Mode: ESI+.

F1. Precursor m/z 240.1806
{89.060, 610} [C4H9O2+ (loss of C6H17NO3)]|{90.063, 52}|{99.044, 34}|{103.039, 104} [C4H7O3+ (loss of C6H19NO2)]|{107.070, 47} [C4H11O3+ (loss of C6H15NO2)]|{133.086, 378}|{134.089, 32}|{151.096, 69} [C6H15O4+ (loss of C4H11NO)]|{177.112, 71} [C8H17O4+ (loss of C2H9NO)]|{194.080, 25}|{195.123, 999} [C8H19O5+ (loss of C2H7N)]|{222.040, 24}|{222.075, 32}|{222.112, 43}|{222.148, 31}
Call: Ion C10H26NO5+, likely [M+NH4]+ of C10H22O5; structure open. Likely class: Organooxygen compounds. Confidence 0.94. It comes off at 1.3 min.
Possible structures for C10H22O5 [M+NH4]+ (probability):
- 3,6,9,12-Tetraoxatetradecan-1-ol, CCOCCOCCOCCOCCO: 0.43
- other: 0.57

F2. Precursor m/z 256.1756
{84.081, 25}|{87.044, 52} [C4H7O2+ (loss of C6H19NO4)]|{89.060, 999} [C4H9O2+ (loss of C6H17NO4)]|{112.076, 21}|{115.056, 21}|{133.086, 717} [C6H13O3+ (loss of C4H13NO3)]|{151.097, 58} [C6H15O4+ (loss of C4H11NO2)]|{175.097, 67} [C8H15O4+ (loss of C2H11NO2)]|{177.112, 95} [C8H17O4+ (loss of C2H9NO2)]|{195.124, 47} [C8H19O5+ (loss of C2H7NO)]|{238.145, 40}|{239.149, 761} [C10H23O6+ (loss of NH3)]
Call: pentaethylene glycol, OCCOCCOCCOCCOCCO; C10H22O6, [M+NH4]+. No standard was run. Likely class: Organooxygen compounds. Confidence 0.91. It comes off at 1.4 min.
Possible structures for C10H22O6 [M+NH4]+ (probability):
- pentaethylene glycol, OCCOCCOCCOCCOCCO: 0.91
- other: 0.09

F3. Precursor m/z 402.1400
{81.034, 530} [C5H5O+]|{85.029, 270} [C4H5O2+]|{97.029, 229} [C5H5O2+]|{99.044, 250} [C5H7O2+]|{101.060, 309} [C5H9O2+]|{111.044, 712} [C6H7O2+]|{113.060, 423} [C6H9O2+]|{127.039, 355} [C6H7O3+]|{129.055, 560} [C6H9O3+]|{130.058, 263}|{141.055, 251} [C7H9O3+]|{147.065, 259} [C6H11O4+]|{159.066, 389} [C7H11O4+]|{173.082, 211} [C8H13O4+]|{191.091, 548} [C8H15O5+]|{201.112, 553} [C10H17O4+]|{202.116, 449}|{257.081, 219} [C15H13O4+ (loss of C2H11NO6)]|{275.092, 246} [C15H15O5+ (loss of C2H9NO5)]|{303.087, 417} [C16H15O6+ (loss of CH9NO4)]|{321.098, 602} [C16H17O7+ (loss of CH7NO3)]|{331.082, 326} [C17H15O7+ (loss of H9NO3)]|{331.119, 232}|{339.109, 344} [C16H19O8+ (loss of CH5NO2)]|{349.092, 769} [C17H17O8+ (loss of 2 H2O + NH3)]|{349.130, 239}|{367.102, 999} [C17H19O9+ (loss of H2O + NH3)]|{385.115, 412}
Call: Ion C17H24NO10+, likely [M+NH4]+ of C17H20O10; structure open. Confidence 0.95. It comes off at 1.2 min.

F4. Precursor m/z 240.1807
{89.060, 537} [C4H9O2+ (loss of C6H17NO3)]|{90.063, 29}|{99.044, 22}|{103.039, 81} [C4H7O3+ (loss of C6H19NO2)]|{107.070, 55} [C4H11O3+ (loss of C6H15NO2)]|{133.086, 319}|{134.089, 23}|{151.097, 54} [C6H15O4+ (loss of C4H11NO)]|{177.112, 60} [C8H17O4+ (loss of C2H9NO)]|{195.123, 999} [C8H19O5+ (loss of C2H7N)]|{222.075, 23}|{222.111, 27}|{222.148, 28}
Call: Ion C10H26NO5+, likely [M+NH4]+ of C10H22O5; structure open. Likely class: Organooxygen compounds. Confidence 0.94. It comes off at 1.4 min.
Possible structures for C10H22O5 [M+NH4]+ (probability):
- 3,6,9,12-Tetraoxatetradecan-1-ol, CCOCCOCCOCCOCCO: 0.43
- other: 0.57

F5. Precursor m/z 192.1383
{91.054, 25} [C7H7+ (loss of C5H11NO)]|{100.076, 47} [C5H10NO+ (loss of C7H8)]|{109.065, 28} [C7H9O+ (loss of C5H9N)]|{119.049, 849} [C8H7O+ (loss of C4H11N)]|{133.065, 20} [C9H9O+ (loss of C3H9N)]|{174.091, 23}|{192.138, 999} [precursor]
Call: Neutral formula C12H17NO ([M+H]+); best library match DEET, SMILES CCN(CC)C(=O)c1cccc(C)c1. Compound class: Benzenoids > Benzene and substituted derivatives. It comes off at 1.3 min.

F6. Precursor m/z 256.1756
{84.081, 21}|{87.044, 59} [C4H7O2+ (loss of C6H19NO4)]|{89.060, 999} [C4H9O2+ (loss of C6H17NO4)]|{110.060, 21}|{115.056, 31}|{133.086, 699} [C6H13O3+ (loss of C4H13NO3)]|{151.097, 66} [C6H15O4+ (loss of C4H11NO2)]|{175.097, 56} [C8H15O4+ (loss of C2H11NO2)]|{177.112, 84} [C8H17O4+ (loss of C2H9NO2)]|{195.123, 41} [C8H19O5+ (loss of C2H7NO)]|{196.133, 24}|{238.105, 22}|{238.143, 53}|{239.149, 751} [C10H23O6+ (loss of NH3)]
Call: pentaethylene glycol, OCCOCCOCCOCCOCCO; C10H22O6, [M+NH4]+. No standard was run. Likely class: Organooxygen compounds. Confidence 0.91. It comes off at 1.5 min.
Possible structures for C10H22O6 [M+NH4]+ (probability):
- pentaethylene glycol, OCCOCCOCCOCCOCCO: 0.91
- other: 0.09

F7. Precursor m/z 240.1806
{89.060, 551} [C4H9O2+ (loss of C6H17NO3)]|{90.063, 31}|{99.044, 29}|{103.039, 88} [C4H7O3+ (loss of C6H19NO2)]|{107.070, 45} [C4H11O3+ (loss of C6H15NO2)]|{133.086, 307}|{134.089, 24}|{151.097, 57} [C6H15O4+ (loss of C4H11NO)]|{177.112, 64} [C8H17O4+ (loss of C2H9NO)]|{195.123, 999} [C8H19O5+ (loss of C2H7N)]|{222.075, 20}|{222.148, 24}
Call: Ion C10H26NO5+, likely [M+NH4]+ of C10H22O5; structure open. Likely class: Organooxygen compounds. Confidence 0.94. It comes off at 1.5 min.
Possible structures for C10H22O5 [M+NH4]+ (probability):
- 3,6,9,12-Tetraoxatetradecan-1-ol, CCOCCOCCOCCOCCO: 0.43
- other: 0.57

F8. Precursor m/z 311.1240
{86.097, 347} [C5H12N+]|{100.076, 63} [C5H10NO+]|{105.070, 52} [C8H9+]|{119.086, 53} [C9H11+ (loss of C5H8N2O6)]|{123.080, 69} [C8H11O+ (loss of C6H8N2O5)]|{124.076, 83} [C7H10NO+ (loss of C7H9NO5)]|{136.076, 72} [C8H10NO+ (loss of C6H9NO5)]|{138.055, 55} [C7H8NO2+ (loss of C7H11NO4)]|{152.071, 67} [C8H10NO2+ (loss of C6H9NO4)]|{161.096, 62} [C11H13O+ (loss of C3H6N2O5)]|{198.077, 76} [C9H12NO4+ (loss of C5H7NO2)]|{204.102, 82} [C12H14NO2+ (loss of C2H5NO4)]|{247.112, 96}|{248.092, 107} [C13H14NO4+ (loss of CH5NO2)]|{249.124, 76} [C13H17N2O3+ (loss of CH2O3)]|{250.107, 53} [C13H16NO4+ (loss of CH3NO2)]|{251.103, 69} [C12H15N2O4+ (loss of C2H4O2)]|{265.119, 177} [C13H17N2O4+ (loss of CH2O2)]|{266.104, 70}|{275.103, 204} [C14H15N2O4+ (loss of 2 H2O)]|{275.137, 58}|{276.086, 92} [C14H14NO5+ (loss of H2O + NH3)]|{293.076, 52}|{293.113, 610} [C14H17N2O5+ (loss of H2O)]|{293.151, 149}|{294.096, 151}|{294.141, 69}|{311.124, 999} [precursor]
Call: Ion C14H19N2O6+, likely [M+H]+ of C14H18N2O6; structure open. Confidence 0.85. It comes off at 1.4 min.

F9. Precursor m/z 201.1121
{83.049, 235} [C5H7O+ (loss of C5H10O3)]|{91.054, 33}|{93.070, 37}|{95.049, 44} [C6H7O+ (loss of C4H10O3)]|{95.086, 44} [C7H11+ (loss of C3H6O4)]|{100.076, 464}|{101.060, 999} [C5H9O2+ (loss of C5H8O2)]|{101.079, 394}|{102.080, 236}|{109.065, 55} [C7H9O+ (loss of C3H8O3)]|{110.068, 41}|{111.044, 732} [C6H7O2+ (loss of C4H10O2)]|{113.060, 30}|{119.086, 26}|{123.081, 35}|{128.143, 24}|{129.055, 565} [C6H9O3+ (loss of C4H8O)]|{137.060, 28}|{137.096, 41} [C9H13O+ (loss of CH2O2 + H2O)]|{139.075, 31}|{141.055, 33}|{147.065, 233} [C6H11O4+ (loss of C4H6)]|{155.070, 28}|{156.020, 34}|{165.091, 37}|{183.055, 24}|{183.101, 60} [C10H15O3+ (loss of H2O)]|{201.111, 28} [precursor]
Call: Composition C10H17O4+; not identified further. Possibly formed in the source. Confidence 0.99. It comes off at 1.2 min.

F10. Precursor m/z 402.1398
{97.029, 194} [C5H5O2+]|{100.076, 384}|{101.060, 426} [C5H9O2+]|{111.044, 638} [C6H7O2+]|{112.047, 185}|{127.039, 207} [C6H7O3+]|{129.055, 545} [C6H9O3+]|{130.059, 271}|{147.065, 316} [C6H11O4+]|{201.112, 555} [C10H17O4+]|{202.116, 466}|{229.086, 198} [C14H13O3+ (loss of C3H11NO7)]|{231.102, 280} [C14H15O3+ (loss of C3H9NO7)]|{257.082, 243} [C15H13O4+ (loss of C2H11NO6)]|{259.097, 186} [C15H15O4+ (loss of C2H9NO6)]|{275.092, 292} [C15H15O5+ (loss of C2H9NO5)]|{285.078, 233}|{285.110, 224}|{303.087, 458} [C16H15O6+ (loss of CH9NO4)]|{303.123, 260}|{321.098, 639}|{331.083, 329}|{331.118, 220}|{339.108, 349} [C16H19O8+ (loss of CH5NO2)]|{349.092, 917} [C17H17O8+ (loss of 2 H2O + NH3)]|{349.130, 406}|{367.102, 999} [C17H19O9+ (loss of H2O + NH3)]|{385.113, 509} [C17H21O10+ (loss of NH3)]
Call: Composition C17H24NO10+; not identified further. Confidence 0.97. It comes off at 1.4 min.

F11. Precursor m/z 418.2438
{83.049, 67} [C5H7O+]|{100.076, 38}|{101.060, 207} [C5H9O2+]|{111.044, 485} [C6H7O2+]|{129.055, 559} [C6H9O3+]|{147.065, 315} [C6H11O4+]|{183.102, 249} [C10H15O3+]|{201.112, 999} [C10H17O4+]|{229.086, 23}|{245.080, 24}|{255.159, 54} [C14H23O4+ (loss of C6H13NO4)]|{291.088, 26}|{301.107, 25}|{311.149, 40}|{319.081, 49}|{319.118, 35}|{329.160, 123} [C16H25O7+ (loss of C4H11NO)]|{337.092, 50}|{347.078, 35}|{347.112, 35}|{355.102, 28}|{365.086, 62}|{365.124, 54}|{383.096, 67}|{383.135, 26}|{401.104, 29}|{401.217, 263} [C20H33O8+ (loss of NH3)]
Call: Composition C20H36NO8+; not identified further. Confidence 1.00. It comes off at 1.4 min.

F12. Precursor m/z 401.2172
{83.049, 128} [C5H7O+]|{100.076, 23}|{101.060, 378} [C5H9O2+]|{111.044, 723} [C6H7O2+]|{129.055, 751} [C6H9O3+]|{147.065, 372} [C6H11O4+]|{183.102, 372} [C10H15O3+]|{201.112, 999} [C10H17O4+]|{255.159, 59} [C14H23O4+ (loss of C6H10O4)]|{301.108, 25}|{319.085, 28}|{320.080, 29}|{320.117, 34}|{329.160, 42} [C16H25O7+ (loss of C4H8O)]|{337.099, 25}|{338.090, 32}|{338.126, 24}|{348.074, 21}|{348.113, 42}|{365.090, 24}|{366.078, 52}|{366.126, 65}|{383.110, 23}|{384.094, 37}|{384.135, 37}|{401.218, 54} [precursor]
Call: Composition C20H33O8+; not identified further. Likely class: Carboxylic acids and derivatives. Confidence 1.00. It comes off at 1.3 min.

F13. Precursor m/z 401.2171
{83.049, 91} [C5H7O+]|{100.076, 21}|{101.060, 319} [C5H9O2+]|{107.086, 22}|{111.044, 702} [C6H7O2+]|{129.055, 730} [C6H9O3+]|{147.065, 386} [C6H11O4+]|{159.080, 20}|{175.076, 22}|{183.102, 320} [C10H15O3+]|{201.112, 999} [C10H17O4+]|{255.159, 64} [C14H23O4+ (loss of C6H10O4)]|{319.083, 25}|{320.082, 24}|{320.120, 32}|{329.160, 46} [C16H25O7+ (loss of C4H8O)]|{338.090, 37}|{348.074, 32}|{348.112, 24}|{366.081, 56}|{366.123, 39}|{384.095, 38}|{384.138, 21}|{401.215, 36} [precursor]
Call: Composition C20H33O8+; not identified further. Likely class: Carboxylic acids and derivatives. Confidence 1.00. It comes off at 1.4 min.

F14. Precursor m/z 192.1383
{91.054, 22} [C7H7+ (loss of C5H11NO)]|{100.076, 45} [C5H10NO+ (loss of C7H8)]|{109.065, 23} [C7H9O+ (loss of C5H9N)]|{119.049, 761} [C8H7O+ (loss of C4H11N)]|{133.065, 22} [C9H9O+ (loss of C3H9N)]|{160.087, 25}|{174.091, 22}|{192.138, 999} [precursor]
Call: Neutral formula C12H17NO ([M+H]+); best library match DEET, SMILES CCN(CC)C(=O)c1cccc(C)c1. It comes off at 1.4 min.

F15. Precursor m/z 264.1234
{84.044, 11} [C4H6NO+ (loss of C10H12O3)]|{100.075, 12} [C5H10NO+ (loss of C9H8O3)]|{101.060, 31} [C5H9O2+ (loss of C9H9NO2)]|{110.060, 15} [C6H8NO+ (loss of C8H10O3)]|{111.044, 17} [C6H7O2+ (loss of C8H11NO2)]|{119.086, 12} [C9H11+ (loss of C5H7NO4)]|{126.055, 13} [C6H8NO2+ (loss of C8H10O2)]|{142.086, 17} [C7H12NO2+ (loss of C7H6O2)]|{144.066, 35} [C6H10NO3+ (loss of C8H8O)]|{160.112, 13} [C11H14N+ (loss of C3H4O4)]|{176.108, 12} [C11H14NO+ (loss of C3H4O3)]|{190.087, 18} [C11H12NO2+ (loss of C3H6O2)]|{190.123, 13} [C12H16NO+ (loss of C2H2O3)]|{200.107, 24} [C13H14NO+ (loss of CH2O2 + H2O)]|{202.122, 20} [C13H16NO+ (loss of CH2O3)]|{204.103, 21}|{211.096, 11} [C11H15O4+ (loss of C3H3N)]|{218.082, 11} [C12H12NO3+ (loss of C2H6O)]|{218.118, 42} [C13H16NO2+ (loss of CH2O2)]|{219.114, 13}|{220.133, 21} [C13H18NO2+ (loss of CO2)]|{228.102, 11} [C14H14NO2+ (loss of 2 H2O)]|{229.072, 12}|{236.128, 13} [C13H18NO3+ (loss of CO)]|{246.112, 134} [C14H16NO3+ (loss of H2O)]|{246.151, 28}|{247.111, 15}|{264.124, 999} [precursor]
Call: Composition C14H18NO4+; not identified further. Confidence 1.00. It comes off at 1.4 min.

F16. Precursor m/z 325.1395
{100.076, 48} [C5H10NO+]|{119.086, 42} [C9H11+]|{124.076, 52} [C7H10NO+]|{140.071, 69} [C7H10NO2+ (loss of C8H11NO4)]|{168.066, 54} [C8H10NO3+ (loss of C7H11NO3)]|{173.096, 43} [C12H13O+ (loss of C3H8N2O5)]|{176.107, 46} [C11H14NO+ (loss of C4H7NO5)]|{215.107, 42} [C14H15O2+ (loss of CH6N2O4)]|{218.118, 51} [C13H16NO2+ (loss of C2H5NO4)]|{220.097, 40} [C12H14NO3+ (loss of C3H7NO3)]|{244.097, 40} [C14H14NO3+ (loss of CH7NO3)]|{261.087, 58} [C13H13N2O4+ (loss of C2H8O2)]|{261.126, 63}|{262.106, 79}|{263.103, 46} [C13H15N2O4+ (loss of C2H6O2)]|{263.139, 55} [C14H19N2O3+ (loss of CH2O3)]|{265.119, 47} [C13H17N2O4+ (loss of C2H4O2)]|{279.099, 68}|{279.135, 117} [C14H19N2O4+ (loss of CH2O2)]|{280.120, 56}|{289.081, 49}|{289.117, 150} [C15H17N2O4+ (loss of 2 H2O)]|{290.104, 60}|{307.093, 180}|{307.129, 429} [C15H19N2O5+ (loss of H2O)]|{307.166, 49}|{308.116, 130}|{325.141, 999} [precursor]
Call: Composition C15H21N2O6+; not identified further. Confidence 0.99. It comes off at 1.5 min.

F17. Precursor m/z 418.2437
{83.049, 53} [C5H7O+]|{100.076, 21}|{101.060, 204} [C5H9O2+]|{111.044, 480} [C6H7O2+]|{129.055, 531} [C6H9O3+]|{147.065, 282} [C6H11O4+]|{183.102, 271} [C10H15O3+]|{201.112, 999} [C10H17O4+]|{245.081, 21}|{255.159, 58} [C14H23O4+ (loss of C6H13NO4)]|{273.076, 21}|{291.086, 27}|{301.108, 25}|{309.097, 20}|{311.150, 36}|{319.082, 32}|{319.118, 25}|{329.160, 116} [C16H25O7+ (loss of C4H11NO)]|{337.092, 54}|{347.077, 25}|{347.112, 28}|{355.104, 28}|{365.084, 58}|{365.128, 37}|{383.094, 75}|{383.135, 22}|{401.218, 276} [C20H33O8+ (loss of NH3)]
Call: Composition C20H36NO8+; not identified further. Confidence 1.00. It comes off at 1.3 min.

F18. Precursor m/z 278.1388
{81.070, 12} [C6H9+ (loss of C9H11NO4)]|{83.049, 15} [C5H7O+ (loss of C10H13NO3)]|{87.044, 13} [C4H7O2+ (loss of C11H13NO2)]|{98.060, 16} [C5H8NO+ (loss of C10H12O3)]|{99.044, 12} [C5H7O2+ (loss of C10H13NO2)]|{100.076, 13} [C5H10NO+ (loss of C10H10O3)]|{111.044, 14} [C6H7O2+ (loss of C9H13NO2)]|{113.060, 11} [C6H9O2+ (loss of C9H11NO2)]|{138.055, 20} [C7H8NO2+ (loss of C8H12O2)]|{144.066, 17} [C6H10NO3+ (loss of C9H10O)]|{151.076, 15} [C9H11O2+ (loss of C6H9NO2)]|{155.070, 12} [C8H11O3+ (loss of C7H9NO)]|{158.082, 28} [C7H12NO3+ (loss of C8H8O)]|{197.081, 15} [C10H13O4+ (loss of C5H7N)]|{204.102, 14} [C12H14NO2+ (loss of C3H6O2)]|{216.138, 15} [C14H18NO+ (loss of CH2O3)]|{218.118, 14} [C13H16NO2+ (loss of C2H4O2)]|{225.075, 16}|{232.097, 21} [C13H14NO3+ (loss of C2H6O)]|{232.134, 24} [C14H18NO2+ (loss of CH2O2)]|{234.149, 14} [C14H20NO2+ (loss of CO2)]|{243.086, 19}|{250.107, 14} [C13H16NO4+ (loss of C2H4)]|{260.090, 30}|{260.128, 62} [C15H18NO3+ (loss of H2O)]|{260.167, 14}|{261.126, 11}|{278.139, 999} [precursor]
Call: Composition C15H20NO4+; not identified further. Confidence 1.00. It comes off at 1.5 min.

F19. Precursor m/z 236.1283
{88.076, 10} [C4H10NO+ (loss of C9H8O2)]|{91.054, 18} [C7H7+ (loss of C6H11NO3)]|{97.028, 8} [C5H5O2+ (loss of C8H13NO)]|{101.059, 15} [C5H9O2+ (loss of C8H9NO)]|{102.091, 8} [C5H12NO+ (loss of C8H6O2)]|{111.044, 21} [C6H7O2+ (loss of C7H11NO)]|{121.076, 8}|{129.055, 25} [C6H9O3+ (loss of C7H9N)]|{136.075, 9} [C8H10NO+ (loss of C5H8O2)]|{141.054, 13} [C7H9O3+ (loss of C6H9N)]|{146.081, 8} [C6H12NO3+ (loss of C7H6)]|{147.066, 28}|{150.091, 14} [C9H12NO+ (loss of C4H6O2)]|{159.065, 14}|{162.091, 12} [C10H12NO+ (loss of C3H6O2)]|{172.112, 11} [C12H14N+ (loss of CH2O2 + H2O)]|{174.127, 9} [C12H16N+ (loss of CH2O3)]|{176.070, 8} [C10H10NO2+ (loss of C3H8O)]|{176.106, 23}|{190.085, 16}|{190.122, 27} [C12H16NO+ (loss of CH2O2)]|{192.101, 9}|{200.107, 19} [C13H14NO+ (loss of 2 H2O)]|{208.133, 9} [C12H18NO2+ (loss of CO)]|{218.082, 25}|{218.118, 86} [C13H16NO2+ (loss of H2O)]|{218.153, 14}|{236.127, 999} [precursor]
Call: Composition C13H18NO3+; not identified further. Confidence 0.99. It comes off at 1.3 min.

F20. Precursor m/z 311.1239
{86.097, 153} [C5H12N+]|{95.049, 41} [C6H7O+]|{109.065, 38} [C7H9O+]|{110.060, 57} [C6H8NO+]|{111.044, 43} [C6H7O2+]|{123.080, 43} [C8H11O+ (loss of C6H8N2O5)]|{124.076, 39} [C7H10NO+ (loss of C7H9NO5)]|{136.076, 43} [C8H10NO+ (loss of C6H9NO5)]|{152.071, 39} [C8H10NO2+ (loss of C6H9NO4)]|{161.096, 41} [C11H13O+ (loss of C3H6N2O5)]|{176.107, 51} [C11H14NO+ (loss of C3H5NO5)]|{206.082, 49} [C11H12NO3+ (loss of C3H7NO3)]|{220.097, 60} [C12H14NO3+ (loss of C2H5NO3)]|{232.097, 48} [C13H14NO3+ (loss of CH5NO3)]|{247.107, 100} [C13H15N2O3+ (loss of CH2O2 + H2O)]|{248.091, 79}|{249.126, 63}|{251.103, 47} [C12H15N2O4+ (loss of C2H4O2)]|{265.118, 148} [C13H17N2O4+ (loss of CH2O2)]|{266.102, 67} [C13H16NO5+ (loss of CH3NO)]|{275.102, 186} [C14H15N2O4+ (loss of 2 H2O)]|{275.136, 49}|{276.087, 80} [C14H14NO5+ (loss of H2O + NH3)]|{293.113, 506} [C14H17N2O5+ (loss of H2O)]|{293.151, 150}|{294.095, 114}|{294.137, 48}|{311.124, 999} [precursor]
Call: Ion C14H19N2O6+, likely [M+H]+ of C14H18N2O6; structure open. Confidence 0.86. It comes off at 1.3 min.

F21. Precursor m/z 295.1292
{84.081, 56} [C5H10N+]|{105.070, 41} [C8H9+ (loss of C6H10N2O5)]|{107.086, 61} [C8H11+ (loss of C6H8N2O5)]|{109.065, 43} [C7H9O+ (loss of C7H10N2O4)]|{123.080, 32} [C8H11O+ (loss of C6H8N2O4)]|{130.087, 48} [C6H12NO2+ (loss of C8H7NO3)]|{131.086, 58} [C10H11+ (loss of C4H8N2O5)]|{133.101, 36} [C10H13+ (loss of C4H6N2O5)]|{143.086, 29} [C11H11+ (loss of C3H8N2O5)]|{147.113, 42} [C6H15N2O2+ (loss of C8H4O3)]|{149.097, 55} [C10H13O+ (loss of C4H6N2O4)]|{159.117, 29} [C12H15+ (loss of C2H4N2O5)]|{161.096, 32} [C11H13O+ (loss of C3H6N2O4)]|{189.091, 45} [C12H13O2+ (loss of C2H6N2O3)]|{231.113, 43} [C13H15N2O2+ (loss of CH2O2 + H2O)]|{232.097, 48} [C13H14NO3+ (loss of CH5NO2)]|{233.129, 57} [C13H17N2O2+ (loss of CH2O3)]|{235.108, 42} [C12H15N2O3+ (loss of C2H4O2)]|{249.087, 35} [C12H13N2O4+ (loss of C2H6O)]|{249.127, 69}|{251.139, 36} [C13H19N2O3+ (loss of CO2)]|{259.107, 78} [C14H15N2O3+ (loss of 2 H2O)]|{260.093, 35} [C14H14NO4+ (loss of H2O + NH3)]|{277.082, 55}|{277.119, 370} [C14H17N2O4+ (loss of H2O)]|{277.153, 50}|{278.106, 60}|{295.130, 999} [precursor]
Call: Composition C14H19N2O5+; not identified further. Confidence 1.00. It comes off at 1.3 min.

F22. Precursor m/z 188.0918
{82.029, 41} [C4H4NO+ (loss of C4H10O3)]|{82.065, 24}|{83.049, 50} [C5H7O+ (loss of C3H7NO3)]|{84.045, 138} [C4H6NO+ (loss of C4H8O3)]|{85.029, 21}|{86.060, 190} [C4H8NO+ (loss of C4H6O3)]|{96.044, 153} [C5H6NO+ (loss of C3H8O3)]|{97.028, 28}|{98.060, 35}|{100.076, 25}|{110.060, 54} [C6H8NO+ (loss of C2H6O3)]|{111.044, 112} [C6H7O2+ (loss of C2H7NO2)]|{114.055, 384} [C5H8NO2+ (loss of C3H6O2)]|{124.076, 39}|{125.096, 20}|{126.055, 100} [C6H8NO2+ (loss of C2H6O2)]|{128.071, 999} [C6H10NO2+ (loss of C2H4O2)]|{129.055, 54} [C6H9O3+ (loss of C2H5NO)]|{142.050, 35}|{142.086, 94} [C7H12NO2+ (loss of CH2O2)]|{142.123, 31}|{146.081, 790} [C6H12NO3+ (loss of C2H2O)]|{152.071, 30}|{156.066, 370} [C7H10NO3+ (loss of CH4O)]|{170.081, 114} [C8H12NO3+ (loss of H2O)]|{188.092, 158} [precursor]
Call: Composition C8H14NO4+; not identified further. Likely class: Organooxygen compounds. Confidence 1.00. It comes off at 1.3 min.

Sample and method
Source given for the study: environmental samples
MS platform: Q Exactive
Study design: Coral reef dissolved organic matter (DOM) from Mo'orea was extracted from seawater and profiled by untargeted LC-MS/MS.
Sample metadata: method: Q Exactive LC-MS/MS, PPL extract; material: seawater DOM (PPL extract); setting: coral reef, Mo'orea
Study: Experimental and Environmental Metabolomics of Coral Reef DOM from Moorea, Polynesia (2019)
